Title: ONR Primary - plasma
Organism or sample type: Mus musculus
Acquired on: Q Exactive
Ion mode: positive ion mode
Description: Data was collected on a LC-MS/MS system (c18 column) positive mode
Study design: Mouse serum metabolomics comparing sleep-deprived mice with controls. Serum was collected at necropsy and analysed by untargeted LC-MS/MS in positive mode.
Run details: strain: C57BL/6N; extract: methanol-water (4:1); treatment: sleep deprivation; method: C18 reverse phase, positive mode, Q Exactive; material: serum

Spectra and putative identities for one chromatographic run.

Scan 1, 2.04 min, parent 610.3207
strong (>30%): 70.065 [C4H8N+] 127.087 [C6H11N2O+] 155.081 [C7H11N2O2+]
medium (5-30%): 86.060 [C4H8NO+] 86.096 [C5H12N+] 171.076 [C7H11N2O3+] 183.149 [C10H19N2O+] 211.144 [C11H19N2O2+] 250.119 [C12H16N3O3+] 268.128 286.176 [C13H24N3O4+] 325.151 353.218 456.245 [C20H34N5O7+] 610.319 [C27H44N7O9+ precursor]
weak (<5%): 128.090 228.099 535.287
Call: C27H44N7O9+; most likely C27H43N7O9 as [M+H]+. No structure assigned. Class: Polypeptides. Confidence 0.93.
Chance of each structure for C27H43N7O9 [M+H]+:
- CC(C)CC(NC(=O)C1CCCN1C(=O)CNC(=O)C1CC(O)CN1C(=O)C1CCCN1C(=O)CN)C(=O)NCC(=O)O (in silico): 18%
- something else: 82%

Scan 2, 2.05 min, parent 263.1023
strong (>30%): 116.071 [C5H10NO2+] 120.081 [C8H10N+] 157.076 [C10H9N2+] 175.087 [C10H11N2O+ (loss of C3H4O3)]
medium (5-30%): 70.065 [C4H8N+] 130.065 [C9H8N+] 158.060 [C10H8NO+] 203.081 [C11H11N2O2+ (loss of C2H4O2)] 217.097 [C12H13N2O2+ (loss of CH2O2)] 221.092 [C11H13N2O3+ (loss of C2H2O)] 245.092 [C13H13N2O3+ (loss of H2O)]
weak (<5%): 132.044 158.079 199.086 263.103 [C13H15N2O4+ precursor]
Call: C13H15N2O4+; most likely C13H14N2O4 as [M+H]+. No structure assigned. Confidence 0.70.
Chance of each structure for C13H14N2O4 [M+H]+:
- CC(=O)N1C(C(=O)O)CC2(O)c3ccccc3NC12: 16%
- something else: 84%

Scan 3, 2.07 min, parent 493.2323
strong (>30%): 86.097 [C5H12N+] 102.055 [C4H8NO2+] 150.058 [C5H12NO2S+] 167.082 [C8H11N2O2+] 197.128 [C10H17N2O2+] 213.087 [C9H13N2O4+] 261.090
medium (5-30%): 74.060 [C3H8NO+] 84.044 [C4H6NO+] 142.123 [C8H16NO+] 187.144 [C9H19N2O2+] 203.103 [C8H15N2O4+] 215.085 215.139 [C10H19N2O3+] 231.098 [C9H15N2O5+] 243.079 [C10H15N2O3S+] 279.100 [C10H19N2O5S+] 326.171 [C15H24N3O5+]
Call: C20H37N4O8S+; most likely C20H36N4O8S as [M+H]+. No structure assigned. Class: Polypeptides. Confidence 0.99.

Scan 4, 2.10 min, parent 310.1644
strong (>30%): 85.029 [C4H5O2+] 310.164 [C16H24NO5+ precursor]
medium (5-30%): 60.081 [C3H10N+] 121.065 [C8H9O+] 251.091 [C13H15O5+ (loss of C3H9N)]
weak (<5%): 144.102
Call: Ion formula C16H24NO5+; adduct and structure open. Class: Fatty Acyls. Confidence 0.99.

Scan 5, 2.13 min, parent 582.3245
strong (>30%): 86.097 [C5H12N+] 110.071 [C5H8N3+] 157.134 [C8H17N2O+] 269.161
medium (5-30%): 102.055 [C4H8NO2+] 138.066 [C6H8N3O+] 156.077 [C6H10N3O2+] 185.128 [C9H17N2O2+] 221.103 [C10H13N4O2+] 223.155 249.099 [C11H13N4O3+] 267.109 [C11H15N4O4+] 380.194 398.204 [C17H28N5O6+] 423.234 [C19H31N6O5+] 451.229 [C20H31N6O6+] 582.325 [C26H44N7O8+ precursor]
weak (<5%): 251.149
Call: C26H44N7O8+; most likely C26H43N7O8 as [M+H]+. No structure assigned. Class: Polypeptides. Confidence 0.99.

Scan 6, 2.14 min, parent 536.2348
strong (>30%): 70.065 [C4H8N+] 120.081 [C8H10N+]
medium (5-30%): 185.092 [C8H13N2O3+] 213.087 [C9H13N2O4+] 217.134 [C13H17N2O+] 245.128 [C14H17N2O2+] 270.108 [C11H16N3O5+] 274.103 [C10H16N3O6+] 360.155 [C18H22N3O5+] 371.156 [C15H23N4O7+] 389.167 [C15H25N4O8+] 536.235 [C24H34N5O9+ precursor]
weak (<5%): 141.102 159.077 [C6H11N2O3+] 256.092 [C10H14N3O5+] 302.097 417.177 518.224
Call: C24H34N5O9+; most likely C24H33N5O9 as [M+H]+. No structure assigned. Class: Polypeptides. Confidence 0.99.
Chance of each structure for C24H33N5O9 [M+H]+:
- CC(O)C(NC(=O)CNC(=O)C(CC(=O)O)NC(=O)C1CCCN1C(=O)C(N)Cc1ccccc1)C(=O)O (in silico): 17%
- something else: 83%

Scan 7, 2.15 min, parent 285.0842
strong (>30%): 285.084 [C13H14N2NaO4+ precursor]
medium (5-30%): 91.054 [C7H7+] 197.069 [C10H10N2NaO+ (loss of C3H4O3)] 221.079 243.074 [C11H12N2NaO3+ (loss of C2H2O)]
weak (<5%): 72.937 76.039 [C2H6NO2+] 84.081 [C5H10N+] 86.097 97.065 [C6H9O+] 120.080 [C8H10N+] 162.055 [C9H8NO2+] 167.070 [C9H11O3+] 188.067 [C9H11NNaO2+ (loss of C4H3NO2)] 197.128 198.052 [C10H9NNaO2+ (loss of C3H5NO2)] 225.063 [C11H10N2NaO2+ (loss of C2H4O2)] 267.074 [C13H12N2NaO3+ (loss of H2O)]
Call: C13H14N2NaO4+; most likely C13H14N2O4 as [M+Na]+. No structure assigned. Confidence 0.91.
Chance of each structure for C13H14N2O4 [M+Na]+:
- 2-acetamido-3-(5-hydroxy-1H-indol-3-yl)propanoic acid, CC(=O)NC(Cc1c[nH]c2ccc(O)cc12)C(=O)O: 8%
- CC(=O)NC(Cc1c[nH]c2cc(O)ccc12)C(=O)O: 4%
- something else: 88%

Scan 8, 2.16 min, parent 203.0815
strong (>30%): 157.076 [C10H9N2+ (loss of CH2O2)] 203.082 [C11H11N2O2+ precursor]
medium (5-30%): 130.065 [C9H8N+ (loss of C2H3NO2)] 162.055 [C9H8NO2+ (loss of C2H3N)]
weak (<5%): 76.040 83.086 86.096 139.982 155.071 158.080
Call: Ion formula C11H11N2O2+; adduct and structure open. Confidence 1.00.
Chance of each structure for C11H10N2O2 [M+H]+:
- Imino-tryptophan, N=C(Cc1c[nH]c2ccccc12)C(=O)O: 11%
- something else: 89%

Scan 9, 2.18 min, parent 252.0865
strong (>30%): 88.039 [C3H6NO2+] 91.054 [C7H7+] 134.045 [C4H8NO4+]
medium (5-30%): 74.024 [C2H4NO2+] 84.081 105.034 109.101 116.034 [C4H6NO3+] 234.077 [C12H12NO4+ (loss of H2O)] 234.148
weak (<5%): 81.070 105.070 120.080 170.060 192.101 206.082 [C11H12NO3+ (loss of CH2O2)] 233.118 252.087 [C12H14NO5+ precursor]
Call: [M+H]+ of C12H13NO5. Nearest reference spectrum Phenylacetylaspartic acid, O=C(O)CC(NC(=O)Cc1ccccc1)C(=O)O; the fit is partial, so an isomer is as likely. (Organic acids and derivatives > Carboxylic acids and derivatives)

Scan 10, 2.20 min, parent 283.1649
strong (>30%): 82.065 [C5H8N+] 84.081 [C5H10N+] 178.123 [C11H16NO+] 195.149 [C11H19N2O+ (loss of C3H4O3)]
medium (5-30%): 126.091 [C7H12NO+] 130.086 [C6H12NO2+] 177.139 [C11H17N2+] 178.088 237.160 [C13H21N2O2+ (loss of CH2O2)] 241.155 [C12H21N2O3+ (loss of C2H2O)] 265.154 [C14H21N2O3+ (loss of H2O)] 283.165 [C14H23N2O4+ precursor]
weak (<5%): 106.065 112.076 114.091 124.076 160.112 179.126
Call: Ion formula C14H23N2O4+; adduct and structure open. Class: Carboxylic acids and derivatives. Confidence 0.98.
Chance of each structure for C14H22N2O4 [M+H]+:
- C#CCCCC(=O)NCCCCC(NC(C)=O)C(=O)O (in silico): 7%
- CC(=O)NC(CCCCN1CCC=C(C=O)C1)C(=O)O: 4%
- something else: 89%

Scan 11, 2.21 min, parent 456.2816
strong (>30%): 70.065 [C4H8N+] 183.149 [C10H19N2O+] 211.144 [C11H19N2O2+] 286.176 [C13H24N3O4+]
medium (5-30%): 72.081 [C4H10N+] 86.097 [C5H12N+] 143.118 [C7H15N2O+] 189.123 [C8H17N2O3+]
weak (<5%): 136.076 141.102 169.097 171.113 [C8H15N2O2+] 184.153 191.081 268.166 [C13H22N3O3+] 287.179 357.213
Call: C21H38N5O6+; most likely C21H37N5O6 as [M+H]+. No structure assigned. Class: Polypeptides. Confidence 0.99.

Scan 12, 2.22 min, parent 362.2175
strong (>30%): 85.029 [C4H5O2+] 95.086 [C7H11+] 165.091 [C10H13O2+] 239.128 362.217 [C17H32NO7+ precursor]
medium (5-30%): 60.081 [C3H10N+] 86.096 [C5H12N+] 109.101 [C8H13+] 120.081 [C8H10N+] 137.096 [C9H13O+] 139.075 [C8H11O2+] 144.102 [C7H14NO2+] 155.107 [C9H15O2+] 183.102 [C10H15O3+] 201.112 [C10H17O4+]
weak (<5%): 84.045 [C4H6NO+] 84.081 [C5H10N+] 229.106 [C11H17O5+]
Call: [M+H]+ of CAR 10:1;O3, C17H31NO7. Confidence 0.97.

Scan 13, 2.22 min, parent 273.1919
strong (>30%): 160.108 [C6H14N3O2+] 214.144 [C11H20NO3+ (loss of CH5N3)] 273.192 [C12H25N4O3+ precursor]
medium (5-30%): 58.066 [C3H8N+] 84.081 [C5H10N+] 86.097 [C5H12N+] 100.076 [C5H10NO+] 126.091 [C7H12NO+] 132.102 [C6H14NO2+] 142.097 [C6H12N3O+] 168.138 [C10H18NO+] 213.160 [C11H21N2O2+ (loss of CH4N2O)] 256.165 [C12H22N3O3+ (loss of NH3)]
weak (<5%): 112.076 [C6H10NO+] 167.154 [C10H19N2+] 171.113 [C8H15N2O2+] 215.148 231.134
Call: C12H25N4O3+; most likely C12H24N4O3 as [M+H]+. No structure assigned. Class: Carboxylic acids and derivatives. Confidence 0.96.
Chance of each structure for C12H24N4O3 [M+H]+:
- CCC(C)C(NC(=O)CCCCNC(=N)N)C(=O)O (in silico): 18%
- CC(C)CC(NC(=O)CCCCNC(=N)N)C(=O)O (in silico): 4%
- something else: 78%

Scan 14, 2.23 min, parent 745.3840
strong (>30%): 101.071 [C4H9N2O+] 283.103 300.130
medium (5-30%): 60.045 [C2H6NO+] 72.081 [C4H10N+] 84.045 [C4H6NO+] 87.055 [C3H7N2O+] 105.066 [C3H9N2O2+] 172.072 [C6H10N3O3+] 183.113 [C9H15N2O2+] 186.088 [C7H12N3O3+] 189.098 [C6H13N4O3+] 216.098 [C8H14N3O4+] 224.067 [C9H10N3O4+] 242.150 [C11H20N3O3+] 243.133 [C11H19N2O4+] 266.077 [C11H12N3O5+] 399.198
Call: C30H53N10O12+; most likely C30H52N10O12 as [M+H]+. No structure assigned. Class: Carboxylic acids and derivatives. Confidence 0.93.

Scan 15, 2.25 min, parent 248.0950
strong (>30%): 70.065 [C4H8N+] 122.027 [C3H8NO2S+] 164.038 [C5H10NO3S+ (loss of C5H8O)]
medium (5-30%): 72.081 [C4H10N+] 76.022 [C2H6NS+] 81.070 [C6H9+] 84.044 [C4H6NO+] 84.081 [C5H10N+] 85.065 [C5H9O+] 117.037 [C5H9OS+] 118.032 [C4H8NOS+] 120.081 [C8H10N+] 127.076 [C7H11O2+] 128.071 [C6H10NO2+] 130.050 [C5H8NO3+] 146.027 [C5H8NO2S+] 170.060 173.063 [C8H13O2S+ (loss of C2H5NO2)]
Call: C10H18NO4S+; most likely C10H17NO4S as [M+H]+. No structure assigned. Class: Carboxylic acids and derivatives. Confidence 0.97.
Chance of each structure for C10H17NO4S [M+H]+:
- CC(=O)CC(C)SCC(NC(C)=O)C(=O)O (in silico): 6%
- CC(=O)NC(CSC(C)(C)CC=O)C(=O)O (in silico): 6%
- something else: 88%

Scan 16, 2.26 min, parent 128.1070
strong (>30%): 86.097 [C5H12N+ (loss of C2H2O)]
medium (5-30%): 57.034 [C3H5O+ (loss of C4H9N)] 69.070 [C5H9+ (loss of C2H5NO)] 128.107 [C7H14NO+ precursor]
weak (<5%): 60.045 [C2H6NO+ (loss of C5H8)] 82.065 87.100 109.101
Call: Ion formula C7H14NO+; adduct and structure open. Confidence 0.99.
Chance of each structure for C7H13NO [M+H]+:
- N-pent-4-enylacetamide, C=CCCCNC(C)=O: 30%
- N-[(E)-pent-2-en-2-yl]acetamide, CCC=C(C)NC(C)=O: 3%
- something else: 67%

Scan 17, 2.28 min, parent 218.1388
strong (>30%): 76.040 [C2H6NO2+] 97.101 [C7H13+] 125.096 [C8H13O+ (loss of C2H7NO3)] 200.128 [C10H18NO3+ (loss of H2O)]
medium (5-30%): 55.055 [C4H7+] 67.055 [C5H7+] 79.055 [C6H7+] 81.070 [C6H9+] 83.086 [C6H11+] 107.086 [C8H11+] 120.081 [C8H10N+ (loss of C2H10O4)] 157.101 159.117 172.940 201.129
weak (<5%): 69.070 [C5H9+] 177.055 190.954
Call: Ion formula C10H20NO4+; adduct and structure open. Class: Carboxylic acids and derivatives. Confidence 1.00.

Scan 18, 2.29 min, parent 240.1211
strong (>30%): 107.049 [C7H7O+] 165.090 240.121 [C10H19NNaO4+ precursor]
medium (5-30%): 71.049 [C4H7O+] 76.039 [C2H6NO2+] 91.054 [C7H7+] 119.085 [C9H11+] 123.080 [C8H11O+] 128.070 [C6H10NO2+] 137.096 [C9H13O+] 165.055 177.091 178.050 181.086 [C10H13O3+ (loss of H6NNaO)] 194.117 195.149 222.111 [C10H17NNaO3+ (loss of H2O)] 223.097
Call: C10H19NNaO4+; most likely C10H19NO4 as [M+Na]+. No structure assigned. Class: Carboxylic acids and derivatives. This ion alone may not settle the call. Confidence 0.92.

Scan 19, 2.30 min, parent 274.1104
strong (>30%): 116.071 [C5H10NO2+]
medium (5-30%): 56.050 [C3H6N+] 70.065 [C4H8N+] 91.054 [C7H7+] 104.053 [C4H10NS+] 105.070 [C8H9+] 119.049 [C8H7O+] 133.065 [C9H9O+] 137.060 [C8H9O2+] 144.138 [C8H18NO+] 151.075 [C9H11O2+] 161.060 [C10H9O2+] 179.070 [C10H11O3+ (loss of C2H9NOS)] 197.081 [C10H13O4+ (loss of C2H7NS)] 257.083 [C12H17O4S+ (loss of NH3)]
weak (<5%): 67.055 [C5H7+] 93.070 [C7H9+] 149.096 [C10H13O+]
Call: Best ion formula, uncertain: C12H20NO4S+. Confidence 0.73.

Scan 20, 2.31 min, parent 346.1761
strong (>30%): 155.118 [C8H15N2O+] 201.123 [C9H17N2O3+] 328.165 [C18H22N3O3+ (loss of H2O)] 346.176 [C18H24N3O4+ precursor]
medium (5-30%): 72.081 [C4H10N+] 84.081 [C5H10N+] 96.081 [C6H10N+] 98.097 [C6H12N+] 113.107 [C6H13N2+] 128.071 [C6H10NO2+] 130.065 [C9H8N+] 138.091 [C8H12NO+] 142.086 [C7H12NO2+] 159.113 [C7H15N2O2+] 211.108 [C10H15N2O3+] 223.123 [C15H15N2+] 241.133 [C15H17N2O+] 286.155 [C16H20N3O2+ (loss of C2H4O2)]
Call: Best ion formula, uncertain: C18H24N3O4+. Confidence 0.70.
Chance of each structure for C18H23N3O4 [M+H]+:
- CC(=O)NC(CCCCNCC(=O)c1c[nH]c2ccccc12)C(=O)O (in silico): 16%
- something else: 84%

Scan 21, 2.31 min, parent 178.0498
strong (>30%): 150.055 [C8H8NO2+ (loss of CO)] 178.050 [C9H8NO3+ precursor]
medium (5-30%): 95.049 [C6H7O+ (loss of C3HNO2)] 122.060 [C7H8NO+ (loss of C2O2)] 135.031
weak (<5%): 119.086 141.055 151.058
Call: Ion formula C9H8NO3+; adduct and structure open. Confidence 1.00.

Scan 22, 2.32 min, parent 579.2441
strong (>30%): 60.045 [C2H6NO+] 86.097 [C5H12N+] 202.082 [C7H12N3O4+] 317.109 [C11H17N4O7+]
medium (5-30%): 101.071 [C4H9N2O+] 115.050 [C4H7N2O2+] 150.058 [C5H12NO2S+] 157.061 [C6H9N2O3+] 185.056 [C7H9N2O4+] 201.123 [C9H17N2O3+] 229.118 [C10H17N2O4+] 230.077 [C8H12N3O5+] 299.098 300.082 301.072 385.172 [C16H25N4O7+] 402.198 [C16H28N5O7+] 430.193 [C17H28N5O8+]
Call: C22H39N6O10S+; most likely C22H38N6O10S as [M+H]+. No structure assigned. Class: Carboxylic acids and derivatives. Confidence 1.00.

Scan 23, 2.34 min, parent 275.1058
strong (>30%): 116.071 [C5H10NO2+]
medium (5-30%): 56.050 [C3H6N+] 70.065 [C4H8N+] 104.053 [C4H10NS+]
weak (<5%): 61.011 247.111
Call: C11H19N2O4S+; most likely C11H18N2O4S as [M+H]+. No structure assigned. Class: Carboxylic acids and derivatives. Confidence 1.00.
Chance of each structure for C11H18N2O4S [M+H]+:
- CSCCC(NC=O)C(=O)N1CCCC1C(=O)O (in silico): 23%
- something else: 77%

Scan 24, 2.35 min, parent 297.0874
strong (>30%): 200.035 [C6H11NNaO3S+ (loss of C5H7NO)] 297.089 [C11H18N2NaO4S+ precursor]
medium (5-30%): 84.081 [C5H10N+] 108.011 [C2H6NO2S+] 126.022 [C2H8NO3S+] 126.055 [C6H8NO2+] 128.071 [C6H10NO2+] 130.086 [C6H12NO2+] 213.007 214.000
weak (<5%): 89.060 [C4H9O2+] 110.007 128.018 142.069 [C7H12NS+] 170.997 211.070 [C7H12N2NaO4+ (loss of C4H6S)] 212.005 251.007
Call: C11H18N2NaO4S+; most likely C11H18N2O4S as [M+Na]+. No structure assigned. Class: Carboxylic acids and derivatives. This ion alone may not settle the call. Confidence 0.93.

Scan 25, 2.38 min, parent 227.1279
strong (>30%): 85.065 [C5H9O+] 131.086 [C10H11+ (loss of C2H8O4)] 145.101 [C11H13+ (loss of CH6O4)] 149.096 [C10H13O+ (loss of C2H6O3)] 167.107 [C10H15O2+ (loss of C2H4O2)] 191.107 [C12H15O2+ (loss of 2 H2O)] 209.117 [C12H17O3+ (loss of H2O)]
medium (5-30%): 67.055 [C5H7+] 71.049 [C4H7O+] 93.070 [C7H9+] 99.080 107.086 111.044 [C6H7O2+] 119.086 [C9H11+] 121.101 163.112 [C11H15O+ (loss of CH2O2 + H2O)] 165.091 [C10H13O2+ (loss of C2H6O2)] 227.128 [C12H19O4+ precursor]
Call: [M+H]+ of C12H18O4. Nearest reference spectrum 12-hydroxyjasmonic acid, O=C(O)CC1CCC(=O)C1CC=CCCO; the fit is partial, so an isomer is as likely. (Lipids and lipid-like molecules > Fatty Acyls)

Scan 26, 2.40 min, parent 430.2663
strong (>30%): 86.097 [C5H12N+] 101.071 [C4H9N2O+] 157.134 [C8H17N2O+] 183.113 [C9H15N2O2+] 228.134 [C10H18N3O3+] 229.118 [C10H17N2O4+] 246.145 [C10H20N3O4+]
medium (5-30%): 72.081 [C4H10N+] 83.060 [C4H7N2+] 84.045 [C4H6NO+] 84.081 [C5H10N+] 118.086 [C5H12NO2+] 129.102 [C6H13N2O+] 133.061 [C4H9N2O3+] 182.129 [C9H16N3O+] 185.128 [C9H17N2O2+] 313.186 [C14H25N4O4+]
weak (<5%): 253.178
Call: C19H36N5O6+; most likely C19H35N5O6 as [M+H]+. No structure assigned. Confidence 0.98.
Chance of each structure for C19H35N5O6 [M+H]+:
- CCC(C)C(N)C(=O)NC(C)C(=O)NC(CCC(N)=O)C(=O)NC(C(=O)O)C(C)C (in silico): 20%
- something else: 80%

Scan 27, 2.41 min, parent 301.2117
strong (>30%): 84.081 [C5H10N+] 130.086 [C6H12NO2+] 196.170 [C12H22NO+] 301.212 [C15H29N2O4+ precursor]
medium (5-30%): 126.091 [C7H12NO+] 241.191 [C13H25N2O2+ (loss of C2H4O2)] 259.201 [C13H27N2O3+ (loss of C2H2O)]
weak (<5%): 60.045 85.065 [C5H9O+] 86.097 [C5H12N+] 129.102 130.123 172.097 [C8H14NO3+] 189.123 195.186 197.173 265.191 [C15H25N2O2+ (loss of 2 H2O)] 283.201 [C15H27N2O3+ (loss of H2O)]
Call: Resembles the [M+H]+ spectrum of a known compound (CCCNCCCCC(NC(C)=O)C(=O)O, m/z 231.1703); the precursor differs by +C4H6O. Ion C15H29N2O4+, neutral C15H28N2O4. The scaffold is a hypothesis.

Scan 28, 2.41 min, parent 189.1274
strong (>30%): 171.117 [C13H15+ (loss of H2O)] 189.127 [C13H17O+ precursor]
medium (5-30%): 119.086 [C9H11+ (loss of C4H6O)] 143.086 [C11H11+ (loss of C2H6O)] 145.101 [C11H13+ (loss of C2H4O)] 147.080 [C10H11O+ (loss of C3H6)] 147.117 [C11H15+ (loss of C2H2O)] 156.093 [C12H12+•] 159.117 [C12H15+ (loss of CH2O)] 161.096 [C11H13O+ (loss of C2H4)]
weak (<5%): 69.034 [C4H5O+] 105.070 [C8H9+ (loss of C5H8O)] 131.086 [C10H11+ (loss of C3H6O)] 133.065 133.101 [C10H13+ (loss of C3H4O)] 144.045 172.120 174.104
Call: Ion formula C13H17O+; adduct and structure open. Confidence 1.00.

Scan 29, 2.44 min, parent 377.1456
strong (>30%): 243.088 [C12H11N4O2+ (piece *n1c2nc(=O)[nH]c(=O)c-2nc2cc(C)c(C)cc21)] 377.146 [C17H21N4O6+ precursor]
medium (5-30%): 57.034 [C3H5O+] 69.034 [C4H5O+] 99.044 [C5H7O2+] 172.087 [C10H10N3+] 216.077 [C11H10N3O2+] 359.135 [C17H19N4O5+ (loss of H2O)]
weak (<5%): 61.029 [C2H5O2+] 71.013 [C3H3O2+] 71.049 [C4H7O+] 73.029 [C3H5O2+] 75.044 [C3H7O2+] 81.034 [C5H5O+] 117.055 [C5H9O3+] 200.082 [C11H10N3O+] 244.092
Call: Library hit: Riboflavin; C17H20N4O6; [M+H]+; Cc1cc2nc3c(=O)[nH]c(=O)nc-3n(CC(O)C(O)C(O)CO)c2cc1C. Belongs to Pteridines and derivatives.
